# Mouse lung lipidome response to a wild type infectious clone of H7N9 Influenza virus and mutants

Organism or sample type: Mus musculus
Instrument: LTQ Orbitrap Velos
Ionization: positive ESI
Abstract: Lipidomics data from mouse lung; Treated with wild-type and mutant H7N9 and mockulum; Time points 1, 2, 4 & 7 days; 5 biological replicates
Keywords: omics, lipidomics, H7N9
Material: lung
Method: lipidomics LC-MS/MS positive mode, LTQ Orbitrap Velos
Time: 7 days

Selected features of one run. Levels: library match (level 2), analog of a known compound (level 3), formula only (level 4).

{"title": "F1", "precursor_mz": 663.4525, "z": "1+", "retention_time_s": 4997, "mz": [427.064,439.203,495.266,551.328,607.391,663.454], "intensity": [26,140,1000,601,152,21], "annotation": ["","C26H32O4P+","C30H40O4P+ (C12H24 lost)","C34H48O4P+ (C8H16 lost)","C38H56O4P+ (C4H8 lost)","C42H64O4P+ precursor"]}
Interpretation: [M+H]+ of Tris(2,4-di-tert-butylphenyl)phosphate (C42H63O4P); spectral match. CC(C)(C)c1ccc(OP(=O)(Oc2ccc(C(C)(C)C)cc2C(C)(C)C)Oc2ccc(C(C)(C)C)cc2C(C)(C)C)c(C(C)(C)C)c1

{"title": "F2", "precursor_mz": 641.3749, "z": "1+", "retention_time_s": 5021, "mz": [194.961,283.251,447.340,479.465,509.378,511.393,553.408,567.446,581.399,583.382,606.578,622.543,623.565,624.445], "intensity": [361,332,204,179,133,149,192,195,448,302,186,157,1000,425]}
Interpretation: Not annotated.

{"title": "F3", "precursor_mz": 663.4521, "z": "1+", "retention_time_s": 5058, "mz": [427.062,439.203,495.266,551.328,607.391], "intensity": [24,144,1000,627,154], "annotation": ["","C26H32O4P+","C30H40O4P+ (C12H24 lost)","C34H48O4P+ (C8H16 lost)","C38H56O4P+ (C4H8 lost)"]}
Interpretation: [M+H]+, C42H63O4P, CC(C)(C)c1ccc(OP(=O)(Oc2ccc(C(C)(C)C)cc2C(C)(C)C)Oc2ccc(C(C)(C)C)cc2C(C)(C)C)c(C(C)(C)C)c1, Tris(2,4-di-tert-butylphenyl)phosphate [level 2]. Belongs to Organic phosphoric acids and derivatives.

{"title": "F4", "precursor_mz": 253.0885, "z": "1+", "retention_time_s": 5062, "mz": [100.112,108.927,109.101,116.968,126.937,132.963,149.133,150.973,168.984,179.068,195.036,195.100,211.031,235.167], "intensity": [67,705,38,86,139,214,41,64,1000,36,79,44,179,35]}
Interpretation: Unknown.

{"title": "F5", "precursor_mz": 663.4521, "z": "1+", "retention_time_s": 5244, "mz": [217.018,427.063,439.203,495.266,551.328,607.391], "intensity": [26,27,141,1000,640,151], "annotation": ["","","C26H32O4P+","C30H40O4P+ (C12H24 lost)","C34H48O4P+ (C8H16 lost)","C38H56O4P+ (C4H8 lost)"]}
Interpretation: Putatively Tris(2,4-di-tert-butylphenyl)phosphate (C42H63O4P, [M+H]+): C(C)(C)(C)c1ccc(OP(=O)(Oc2ccc(C(C)(C)C)cc2C(C)(C)C)Oc2ccc(C(C)(C)C)cc2C(C)(C)C)c(C(C)(C)C)c1. (Organic phosphoric acids and derivatives)

{"title": "F6", "precursor_mz": 279.1591, "z": "1+", "retention_time_s": 5281, "mz": [95.085,107.086,109.101,116.968,121.101,123.081,123.117,137.096,139.111,149.023,163.111,191.104,221.115,261.219], "intensity": [199,141,299,170,247,223,188,271,149,1000,146,152,250,253], "annotation": ["C7H11+ (C9H12O4 lost)","C8H11+ (C8H12O4 lost)","C8H13+ (C8H10O4 lost)","","C9H13+ (C7H10O4 lost)","C8H11O+ (C8H12O3 lost)","C9H15+ (C7H8O4 lost)","C9H13O+ (C7H10O3 lost)","C9H15O+ (C7H8O3 lost)","C8H5O3+ (C8H18O lost)","C11H15O+ (C5H8O3 lost)","","",""]}
Interpretation: Composition C16H23O4+; not identified further. Likely class: Benzene and substituted derivatives.
Chance of each structure for C16H22O4 [M+H]+: 0.07 Dibutyl phthalate, CCCCOC(=O)c1ccccc1C(=O)OCCCC; 0.03 Octyl hydrogen phthalate, CCCCCCCCOC(=O)c1ccccc1C(=O)O; 0.90 something else
